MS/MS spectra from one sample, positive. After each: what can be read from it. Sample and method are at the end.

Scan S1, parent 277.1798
81.0703 17 C6H9+
93.0708 13 C7H9+
104.1077 11
105.0699 10 C8H9+
107.0851 8 C8H11+
109.0652 10 C7H9O+
124.9992 8
131.0852 8 C10H11+
135.1172 11 C10H15+
137.0600 100 C8H9O2+
154.9404 8
162.9485 8
172.9537 9
184.0737 16
Interpretation: Composition C17H25O3+; not identified further. Confidence 0.94. Retention 6.3 min.

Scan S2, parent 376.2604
208.1451 4 C11H18N3O+
209.1289 19 C11H17N2O2+
210.1303 2
218.1291 8 C12H16N3O+
219.1124 3 C12H15N2O2+
275.1760 9 C16H23N2O2+
276.1802 2
292.2021 25 C16H26N3O2+
293.1870 15 C16H25N2O3+
294.1910 2
302.1868 31 C17H24N3O2+
303.1891 5
358.2492 3 C21H32N3O2+
376.2598 100 precursor
Interpretation: Composition C21H34N3O3+; not identified further. Class: Benzene and substituted derivatives. Confidence 0.94. Retention 5.9 min.

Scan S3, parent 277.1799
81.0704 14 C6H9+
109.0648 14 C7H9O+
111.0446 5 C6H7O2+
119.0857 6 C9H11+
125.0605 5 C7H9O2+
133.1018 4 C10H13+
137.0602 100 C8H9O2+
138.0633 5
151.0771 4
Interpretation: Composition C17H25O3+; not identified further. Confidence 1.00. Retention 5.6 min.

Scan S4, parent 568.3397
104.1073 23 C5H14NO+
125.0000 5 C2H6O4P+
184.0737 100 C5H15NO4P+
185.0770 6
385.2731 6
550.3287 4 C30H49NO6P+
568.3395 17 precursor
Interpretation: [M+H]+ of LPC 22:6, C30H50NO7P (rule-based lipid annotation). Retention 6.4 min.

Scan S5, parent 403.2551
84.0816 5 C5H10N+
86.0966 66 C5H12N+
110.0716 5 C5H8N3+
120.0807 18
129.1020 18
143.1182 100 C7H15N2O+
144.1215 10
171.1133 24 C8H15N2O2+
173.1302 5
187.1079 5 C8H15N2O3+
201.1245 5 C9H17N2O3+
215.1398 10 C10H19N2O3+
233.1497 15 C10H21N2O4+
323.1971 5 C17H27N2O4+
Interpretation: Ion C18H35N4O6+, likely [M+H]+ of C18H34N4O6; structure open. Confidence 0.97. Retention 3.6 min.

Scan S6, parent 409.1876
144.0809 7 C10H10N+
146.0605 27 C9H8NO+
159.0921 5 C10H11N2+
188.0709 100 C11H10NO2+
189.0738 12
205.0973 14 C11H13N2O2+
Interpretation: Composition C22H25N4O4+; not identified further. Class: Indoles and derivatives. Confidence 0.99. Retention 2.5 min.
Ranked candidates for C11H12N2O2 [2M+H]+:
  Tryptophan, NC(Cc1c[nH]c2ccccc12)C(=O)O 30%
  something else 70%

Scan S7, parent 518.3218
86.0964 8 C5H12N+
104.1071 46 C5H14NO+
146.9816 22 C2H5NaO4P+
184.0735 69
313.2742 23 C19H37O3+
314.2771 5
459.2478 100 C21H41NaO7P+
460.2514 24
461.2538 4
518.3206 14 precursor
Interpretation: [M+Na]+ of C24H50NO7P. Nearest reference: LPC 16:0; the fit is partial. Compound class: lysophosphatidylcholine. Retention 6.5 min.

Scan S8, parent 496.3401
86.0967 6 C5H12N+
104.1071 26 C5H14NO+
125.0000 8 C2H6O4P+
184.0735 100 C5H15NO4P+
185.0768 7
313.2744 5 C19H37O3+
478.3293 4 C24H49NO6P+
496.3394 12 precursor
Interpretation: Level 3: LPC 16:0 | C24H50NO7P | [M+H]+. Retention 6.5 min.

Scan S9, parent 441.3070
86.0969 39 C5H12N+
116.0702 17 C5H10NO2+
120.0807 23
129.1032 13
169.1335 30 C9H17N2O+
183.1483 8
185.1646 62 C10H21N2O+
187.1449 17 C9H19N2O2+
197.1290 15 C10H17N2O2+
199.1797 9 C11H23N2O+
213.1600 35 C11H21N2O2+
215.1402 10 C10H19N2O3+
229.1547 100 C11H21N2O3+
230.1578 18
Interpretation: Ion C22H41N4O5+, likely [M+H]+ of C22H40N4O5; structure open. Confidence 0.95. Retention 4.1 min.

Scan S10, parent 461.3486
93.0701 5 C7H9+
112.0864 5 C5H10N3+
116.0702 16 C5H10NO2+
121.1011 6 C9H13+
130.0982 8 C5H12N3O+
133.1030 8
136.0756 6
147.1201 5
158.0924 27 C6H12N3O2+
175.1190 34 C6H15N4O2+
176.1262 6
402.3012 10 C25H40NO3+
444.3210 6 C26H42N3O3+
461.3493 100 precursor
Interpretation: C26H44N4O3, [M+H]+: FA 20:4 amide of arginine or an isomer (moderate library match). Class: N-acyl amide. Retention 5.9 min.

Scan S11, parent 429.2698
86.0968 63 C5H12N+
110.0711 27 C5H8N3+
116.0708 12 C5H10NO2+
120.0809 100
129.1024 44
136.0760 43 C8H10NO+
143.1187 16 C7H15N2O+
147.1131 15 C6H15N2O2+
169.1337 14 C9H17N2O+
173.1290 57 C8H17N2O2+
187.1433 21 C9H19N2O2+
201.1240 31 C9H17N2O3+
215.1390 32 C10H19N2O3+
229.1552 72 C11H21N2O3+
Interpretation: Ion C20H37N4O6+, likely [M+H]+ of C20H36N4O6; structure open. Confidence 0.94. Retention 3.7 min.

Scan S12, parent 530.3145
135.1166 5 C10H15+
138.0220 18 C3H8NO3S+
149.1324 6 C11H17+
156.0327 100 C3H10NO4S+
161.1322 7 C12H17+
175.1491 8 C13H19+
201.1637 15 C15H21+
215.1799 11 C16H23+
238.0742 11 C8H16NO5S+
321.2588 12 C24H33+
339.2688 23 C24H35O+
340.2729 6
494.2930 44 C27H44NO5S+
495.2967 14
Interpretation: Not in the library, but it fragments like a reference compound (CC(CCC(=O)NC(CCS(=O)(=O)O)C(=O)O)C1CCC2C3C(O)CC4CC(O)CCC4(C)C3CCC12C) offset by -27.9949 = -CO. Likely C27H47NO7S, observed as [M+H]+. Retention 4.9 min.

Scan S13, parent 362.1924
84.0811 19 C5H10N+
86.0969 41 C5H12N+
102.0553 21 C4H8NO2+
110.0713 19 C5H8N3+
120.0811 17
129.1024 25
130.0869 17 C6H12NO2+
132.1013 19 C6H14NO2+
140.0710 52 C7H10NO2+
158.0842 16 C10H10N2+•
185.0938 19
197.1288 27 C10H17N2O2+
203.1030 100 C8H15N2O4+
243.1346 20 C11H19N2O4+
Interpretation: Ion C15H28N3O7+, likely [M+H]+ of C15H27N3O7; structure open. Confidence 0.93. Retention 2.9 min.
Ranked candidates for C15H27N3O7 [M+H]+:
  Thr-Glu-Leu, CC(C)CC(NC(=O)C(CCC(=O)O)NC(=O)C(N)C(C)O)C(=O)O 16%
  Thr-Glu-Ile, CCC(C)C(NC(=O)C(CCC(=O)O)NC(=O)C(N)C(C)O)C(=O)O 14%
  something else 70%

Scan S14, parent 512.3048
138.0221 16 C3H8NO3S+
140.0374 40
147.1161 13 C11H15+
149.1324 10 C11H17+
156.0325 100 C3H10NO4S+
161.1329 12 C12H17+
175.1497 7
201.1635 18 C15H21+
215.1797 15 C16H23+
238.0736 14 C8H16NO5S+
321.2590 14 C24H33+
339.2700 25 C24H35O+
494.2944 40 C27H44NO5S+
495.2978 18
Interpretation: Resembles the [M+H-H2O]+ spectrum of a known compound (CC(CCC(=O)NC(CCS(=O)(=O)O)C(=O)O)C1CCC2C3C(O)CC4CC(O)CCC4(C)C3CCC12C, m/z 540.2990); the precursor differs by -CO. Ion formula C27H46NO6S+. The scaffold is a hypothesis. Retention 5.2 min.

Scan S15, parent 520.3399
86.0968 6 C5H12N+
104.1072 25 C5H14NO+
125.0000 7 C2H6O4P+
184.0737 100 C5H15NO4P+
185.0769 7
502.3295 5 C26H49NO6P+
520.3400 16 precursor
Interpretation: Level 3: LPC 18:2 | C26H50NO7P | [M+H]+. Retention 6.4 min.

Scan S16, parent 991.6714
104.1071 10 C5H14NO+
184.0736 19 C5H15NO4P+
478.3296 6
496.3401 100
497.3435 26
498.3455 4
991.6713 19 precursor
Interpretation: Composition C48H101N2O14P2+; not identified further. Class: Glycerophospholipids. Confidence 0.98. Retention 6.5 min.

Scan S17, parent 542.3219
86.0968 5 C5H12N+
104.1071 32 C5H14NO+
146.9820 23 C2H5NaO4P+
184.0733 12
337.2742 14 C21H37O3+
483.2481 100 C23H41NaO7P+
484.2518 26
485.2538 4
542.3217 15 precursor
Interpretation: Ion C26H50NNaO7P+, likely [M+Na]+ of C26H50NO7P; structure open. Class: Glycerophospholipids. Confidence 0.99. Retention 6.3 min.

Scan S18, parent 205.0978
115.0546 18 C9H7+
117.0588 13
118.0654 100 C8H8N+ (piece *c1c[nH]c2ccccc12)
119.0686 8
130.0656 16 C9H8N+ indolylmethyl (quinolinium)
132.0812 29 C9H10N+ (piece *Cc1c[nH]c2ccccc12)
142.0655 22 C10H8N+
143.0732 43 C10H9N+•
144.0808 40 C10H10N+
146.0604 91 C9H8NO+
147.0633 7
159.0920 14 C10H11N2+ tryptophan immonium
170.0603 18 C11H8NO+
188.0712 13 C11H10NO2+
Interpretation: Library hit: Tryptophan; C11H12N2O2; [M+H]+; NC(Cc1c[nH]c2ccccc12)C(=O)O. Class: Indoles and derivatives. Retention 2.4 min.

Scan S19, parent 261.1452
84.0446 100 C4H6NO+
85.0482 5
86.0967 72 C5H12N+
102.0555 5
114.0550 10 C5H8NO2+
130.0499 18 C5H8NO3+
132.1021 14 C6H14NO2+
142.0501 29 C6H8NO3+
152.1073 10 C9H14NO+
156.0660 4
169.0862 13
170.1177 7 C9H16NO2+
198.1128 25 C10H16NO3+
244.1182 12
Interpretation: C11H20N2O5, [M+H]+: gamma-Glutamylleucine or an isomer (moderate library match). CC(C)CC(NC(=O)CCC(N)C(=O)O)C(=O)O. Belongs to Carboxylic acids and derivatives. Retention 2.8 min.

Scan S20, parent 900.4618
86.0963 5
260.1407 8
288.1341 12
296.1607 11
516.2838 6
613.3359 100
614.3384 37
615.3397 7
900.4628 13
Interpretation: Unassigned. Retention 4.6 min.

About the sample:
Organism or sample type: Kyphosus
Instrument: maXis
Preparation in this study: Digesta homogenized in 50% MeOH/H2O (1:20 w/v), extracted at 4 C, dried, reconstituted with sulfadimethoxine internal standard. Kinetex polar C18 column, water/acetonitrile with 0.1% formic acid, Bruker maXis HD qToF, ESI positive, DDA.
Sample: method: polar C18, ESI positive, DDA, maXis HD; gut section: midgut 1; extract: 50% MeOH/H2O; material: gut digesta
Title: Fishgut Samples from Kona June 2019
Keywords: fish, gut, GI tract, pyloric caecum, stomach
